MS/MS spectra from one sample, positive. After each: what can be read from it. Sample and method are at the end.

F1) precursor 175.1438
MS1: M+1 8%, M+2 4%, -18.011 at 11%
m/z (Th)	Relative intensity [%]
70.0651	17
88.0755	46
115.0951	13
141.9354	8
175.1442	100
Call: Fragments: 88.0755 C4H10NO+, 70.0651 C4H8N+. Composition C8H19N2O2+; not identified further. Confidence 1.00. It comes off at 425 s. Collision energy 50.

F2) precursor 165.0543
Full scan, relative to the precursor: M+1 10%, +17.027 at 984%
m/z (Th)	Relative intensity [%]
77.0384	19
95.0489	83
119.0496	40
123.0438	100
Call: Fragments: 123.0438 C7H7O2+, 119.0496 C8H7O+, 95.0489 C6H7O+, 77.0384 C6H5+. Composition C9H9O3+; not identified further. Confidence 1.00. It comes off at 453 s. Collision energy 50.

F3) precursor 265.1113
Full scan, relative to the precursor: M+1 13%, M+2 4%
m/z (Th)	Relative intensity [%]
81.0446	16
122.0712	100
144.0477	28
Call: Fragment formulas: 144.0477 C6H10NOS+, 122.0712 C6H8N3+, 81.0446 C4H5N2+. Composition C12H17N4OS+; not identified further. Confidence 1.00. It comes off at 340 s. Collision energy 50.

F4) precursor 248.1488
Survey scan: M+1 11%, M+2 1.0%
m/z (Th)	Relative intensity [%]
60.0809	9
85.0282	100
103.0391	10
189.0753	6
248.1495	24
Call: Composition C11H22NO5+; not identified further. Likely class: Fatty Acyls. Confidence 1.00. It comes off at 379 s. Collision energy 50.

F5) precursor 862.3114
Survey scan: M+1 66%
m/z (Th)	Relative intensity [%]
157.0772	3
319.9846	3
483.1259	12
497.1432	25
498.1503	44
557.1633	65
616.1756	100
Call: Unassigned. It comes off at 192 s. Collision energy 50.

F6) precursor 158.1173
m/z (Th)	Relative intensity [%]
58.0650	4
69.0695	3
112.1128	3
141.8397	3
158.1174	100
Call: Assigned ions: 112.1128 C7H14N+, 58.0650 C3H8N+. C8H16NO2+; most likely C8H15NO2 as [M+H]+. No structure assigned. Confidence 0.93. It comes off at 306 s. Collision energy 50.
Ranked candidates for C8H15NO2 [M+H]+: azocane-2-carboxylic acid, O=C(O)C1CCCCCCN1: 0.37 | none of these: 0.63

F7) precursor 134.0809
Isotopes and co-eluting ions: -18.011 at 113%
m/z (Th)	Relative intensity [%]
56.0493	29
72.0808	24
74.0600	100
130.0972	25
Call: Fragments: 74.0600 C3H8NO+, 72.0808 C4H10N+, 56.0493 C3H6N+. C5H12NO3+; most likely C5H11NO3 as [M+H]+. No structure assigned. Confidence 0.97. It comes off at 262 s. Collision energy 50.

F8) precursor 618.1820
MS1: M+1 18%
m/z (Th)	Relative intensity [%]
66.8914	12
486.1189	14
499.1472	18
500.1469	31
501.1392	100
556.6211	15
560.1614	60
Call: Unknown. It comes off at 281 s. Collision energy 50.

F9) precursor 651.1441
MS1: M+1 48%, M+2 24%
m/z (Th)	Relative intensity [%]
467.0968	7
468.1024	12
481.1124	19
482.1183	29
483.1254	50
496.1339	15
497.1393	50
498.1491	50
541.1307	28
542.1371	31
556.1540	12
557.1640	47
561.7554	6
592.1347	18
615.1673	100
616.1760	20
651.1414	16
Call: Unknown. It comes off at 184 s. Collision energy 50.

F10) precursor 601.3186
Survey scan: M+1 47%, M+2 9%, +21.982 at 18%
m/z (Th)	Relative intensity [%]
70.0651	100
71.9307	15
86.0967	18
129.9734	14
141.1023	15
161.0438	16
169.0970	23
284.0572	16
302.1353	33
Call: Assigned ions: 169.0970 C8H13N2O2+, 161.0438 C6H9O5+, 141.1023 C7H13N2O+, 86.0967 C5H12N+, 70.0651 C4H8N+. Composition C26H45N6O10+; not identified further. Confidence 1.00. It comes off at 431 s. Collision energy 50.

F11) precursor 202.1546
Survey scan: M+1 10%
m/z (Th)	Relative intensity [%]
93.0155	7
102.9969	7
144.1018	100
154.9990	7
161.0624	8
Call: Composition C9H20N3O2+; not identified further. Confidence 0.93. It comes off at 340 s. Collision energy 50.

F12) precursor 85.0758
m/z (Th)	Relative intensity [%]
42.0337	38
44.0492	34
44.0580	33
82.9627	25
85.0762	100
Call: Assigned ions: 44.0492 C2H6N+, 42.0337 C2H4N+. Composition C4H9N2+; not identified further. Confidence 0.94. It comes off at 182 s. Collision energy 50.

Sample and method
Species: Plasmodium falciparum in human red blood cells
Instrument: Thermo Orbitrap Exploris 240
Strain: PfD7-GFP
Health: infected
Time: 8 h
Material: red blood cells
Dose: 41 µM
Sample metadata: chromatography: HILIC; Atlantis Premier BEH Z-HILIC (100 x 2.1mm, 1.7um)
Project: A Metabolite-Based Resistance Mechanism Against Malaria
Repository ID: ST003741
